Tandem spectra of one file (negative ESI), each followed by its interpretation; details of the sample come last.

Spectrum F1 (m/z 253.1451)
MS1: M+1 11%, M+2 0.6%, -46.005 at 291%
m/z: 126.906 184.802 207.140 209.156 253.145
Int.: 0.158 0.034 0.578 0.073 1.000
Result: Composition C14H21O4-; not identified further. It comes off at 48.4 min. Energy setting: 37.
Assigned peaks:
m/z 207.140 C13H19O2- loss of CH2O2
m/z 209.156 C13H21O2- loss of CO2
m/z 253.145 C14H21O4- (precursor)

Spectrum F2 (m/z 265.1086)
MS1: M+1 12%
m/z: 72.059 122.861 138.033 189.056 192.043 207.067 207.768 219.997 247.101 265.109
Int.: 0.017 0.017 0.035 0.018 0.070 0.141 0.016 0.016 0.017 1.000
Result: Composition C14H17O5-; not identified further. It comes off at 48.4 min. Energy setting: 37.
Assigned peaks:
m/z 138.033 C7H6O3-•
m/z 189.056 C11H9O3- loss of C3H8O2
m/z 192.043 C10H8O4-•
m/z 207.067 C11H11O4- loss of C3H6O
m/z 265.109 C14H17O5- (precursor)

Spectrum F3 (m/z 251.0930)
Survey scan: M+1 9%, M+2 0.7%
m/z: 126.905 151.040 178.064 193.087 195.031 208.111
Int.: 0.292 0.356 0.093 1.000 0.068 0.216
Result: Ion formula probably C13H15O5-. It comes off at 48.5 min. Energy setting: 37.
Chance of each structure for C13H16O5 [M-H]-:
2-(6-formyl-2-methyl-3-propoxyphenoxy)acetic acid, CCCOc1ccc(C=O)c(OCC(=O)O)c1C: 20%
other: 80%
Assigned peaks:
m/z 151.040 C8H7O3-
m/z 193.087 C11H13O3- loss of C2H2O2
m/z 195.031 C9H7O5- loss of C4H8

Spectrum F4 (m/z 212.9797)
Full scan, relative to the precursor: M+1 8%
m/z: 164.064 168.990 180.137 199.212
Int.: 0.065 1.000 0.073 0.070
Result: PFBA, O=C(O)C(F)(F)C(F)(F)C(F)(F)F; C4HF7O2, [M-H]-. No standard was run. Class: Alkyl halides. It comes off at 49.1 min. Energy setting: 37.
Chance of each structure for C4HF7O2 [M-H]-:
PFBA, O=C(O)C(F)(F)C(F)(F)C(F)(F)F: 90%
2,3,3,3-tetrafluoro-2-(trifluoromethyl)propanoic acid, O=C(O)C(F)(C(F)(F)F)C(F)(F)F: 4%
other: 6%
Assigned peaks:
m/z 168.990 C3F7- loss of CO2

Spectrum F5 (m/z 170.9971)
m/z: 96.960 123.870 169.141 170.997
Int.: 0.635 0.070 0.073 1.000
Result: Composition C3H7O6S-; not identified further. It comes off at 51.2 min. Energy setting: 37.
Assigned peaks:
m/z 96.960 HO4S- loss of C3H6O2
m/z 170.997 C3H7O6S- (precursor)

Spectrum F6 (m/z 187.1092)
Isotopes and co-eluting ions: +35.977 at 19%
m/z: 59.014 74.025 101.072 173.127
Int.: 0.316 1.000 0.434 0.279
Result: Likely formula C8H16N2O3 ([M-H]-, ion C8H15N2O3-). Class: Carboxylic acids and derivatives. It comes off at 52.5 min. Energy setting: 37.
Assigned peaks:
m/z 59.014 C2H3O2-
m/z 74.025 C2H4NO2-
m/z 101.072 C4H9N2O- loss of C4H6O2

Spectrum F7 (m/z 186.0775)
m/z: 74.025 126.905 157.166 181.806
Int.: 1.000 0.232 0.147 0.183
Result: Likely formula C8H13NO4 ([M-H]-, ion C8H12NO4-). Class: Carboxylic acids and derivatives. It comes off at 53.3 min. Energy setting: 37.
Assigned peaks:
m/z 74.025 C2H4NO2-

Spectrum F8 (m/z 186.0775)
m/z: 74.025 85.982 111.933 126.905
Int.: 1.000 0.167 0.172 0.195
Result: Likely formula C8H13NO4 ([M-H]-, ion C8H12NO4-). Class: Carboxylic acids and derivatives. It comes off at 53.8 min. Energy setting: 37.
Assigned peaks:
m/z 74.025 C2H4NO2-

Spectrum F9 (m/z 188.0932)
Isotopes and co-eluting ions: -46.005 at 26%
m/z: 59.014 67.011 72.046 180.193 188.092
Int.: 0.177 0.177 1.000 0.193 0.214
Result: Composition C8H14NO4-; not identified further. It comes off at 55.0 min. Energy setting: 37.
Assigned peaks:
m/z 59.014 C2H3O2-
m/z 72.046 C3H6NO-
m/z 188.092 C8H14NO4- (precursor)

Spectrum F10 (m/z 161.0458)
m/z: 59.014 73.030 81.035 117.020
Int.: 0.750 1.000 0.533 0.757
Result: Composition C6H9O5-; not identified further. It comes off at 56.3 min. Energy setting: 37.
Assigned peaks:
m/z 59.014 C2H3O2-
m/z 73.030 C3H5O2- loss of C3H4O3
m/z 81.035 C5H5O- loss of CH4O4
m/z 117.020 C4H5O4- loss of C2H4O

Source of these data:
Species: Mus musculus
MS platform: Thermo Q Exactive Plus Orbitrap
Run details: time: 60 min after glutamine; genotype: GLS2 knockout; treatment: 5 mM glutamine resupply after glutamine-free medium; material: primary hepatocytes; chromatography: Other; HILICpak VT50 2D column (150 mm x 2.0 mm, 5 µm particle size, Shodex, Japan)
Title: GLS2KO vs WT mouse hepatocytes
